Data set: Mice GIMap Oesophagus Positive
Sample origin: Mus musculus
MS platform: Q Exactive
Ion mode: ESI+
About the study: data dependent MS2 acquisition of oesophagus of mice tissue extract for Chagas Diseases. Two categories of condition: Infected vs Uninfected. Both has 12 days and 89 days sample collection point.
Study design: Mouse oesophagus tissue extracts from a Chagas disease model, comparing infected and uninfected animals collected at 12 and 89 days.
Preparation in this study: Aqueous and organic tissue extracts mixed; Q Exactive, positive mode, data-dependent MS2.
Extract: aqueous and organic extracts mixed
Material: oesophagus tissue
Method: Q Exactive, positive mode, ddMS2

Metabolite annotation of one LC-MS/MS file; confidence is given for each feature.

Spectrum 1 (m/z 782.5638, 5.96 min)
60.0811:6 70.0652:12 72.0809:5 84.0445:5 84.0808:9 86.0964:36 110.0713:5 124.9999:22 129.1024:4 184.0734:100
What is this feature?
Best ion formula, uncertain: C42H82NNaO8P+. Another ion of the same compound would help confirm this. Estimated probability 0.56.
Assigned peaks: 86.0964 = C5H12N+; 84.0808 = C5H10N+; 84.0445 = C4H6NO+; 72.0809 = C4H10N+; 70.0652 = C4H8N+; 60.0811 = C3H10N+

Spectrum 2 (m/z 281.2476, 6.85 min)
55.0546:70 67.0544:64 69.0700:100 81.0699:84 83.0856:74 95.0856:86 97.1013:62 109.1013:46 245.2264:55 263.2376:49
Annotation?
The ion is C18H33O2+. Class: Fatty Acyls. Estimated probability 1.00.
Assigned peaks: 263.2376 = C18H31O+ (loss of H2O); 245.2264 = C18H29+ (loss of 2 H2O); 109.1013 = C8H13+; 97.1013 = C7H13+; 95.0856 = C7H11+; 83.0856 = C6H11+; 81.0699 = C6H9+; 69.0700 = C5H9+; 67.0544 = C5H7+; 55.0546 = C4H7+

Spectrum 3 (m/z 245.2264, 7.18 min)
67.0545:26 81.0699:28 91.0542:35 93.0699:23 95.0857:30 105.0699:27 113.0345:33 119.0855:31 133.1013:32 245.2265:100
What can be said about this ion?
The ion is C18H29+. Estimated probability 1.00.
Structure candidates for C18H30O [M+H-H2O]+, most likely first: octadeca-7,9,12,15-tetraen-6-ol, CCC=CCC=CCC=CC=CC(O)CCCCC: 30%; octadeca-3,6,10,12-tetraen-9-ol, CCC=CCC=CCC(O)C=CC=CCCCCC: 6%; octadeca-4,6,9,12-tetraen-3-ol, CCCCCC=CCC=CCC=CC=CC(O)CC: 4%; other: 60%
Assigned peaks: 245.2265 = C18H29+ precursor; 133.1013 = C10H13+; 119.0855 = C9H11+; 105.0699 = C8H9+; 95.0857 = C7H11+; 93.0699 = C7H9+; 91.0542 = C7H7+; 81.0699 = C6H9+; 67.0545 = C5H7+

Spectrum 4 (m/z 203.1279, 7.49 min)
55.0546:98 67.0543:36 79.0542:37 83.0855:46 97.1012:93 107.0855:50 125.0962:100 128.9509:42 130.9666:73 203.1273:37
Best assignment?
Likely formula C10H18O4 ([M+H]+, ion C10H19O4+). Estimated probability 0.96.
Structure candidates for C10H18O4 [M+H]+, most likely first: COC(=O)CCCCCCCC(=O)O: 39%; Sebacic acid, O=C(O)CCCCCCCCC(=O)O: 21%; other: 40%
Assigned peaks: 203.1273 = C10H19O4+ precursor; 125.0962 = C8H13O+ (loss of C2H6O3); 107.0855 = C8H11+ (loss of C2H8O4); 97.1012 = C7H13+; 83.0855 = C6H11+; 79.0542 = C6H7+; 67.0543 = C5H7+; 55.0546 = C4H7+
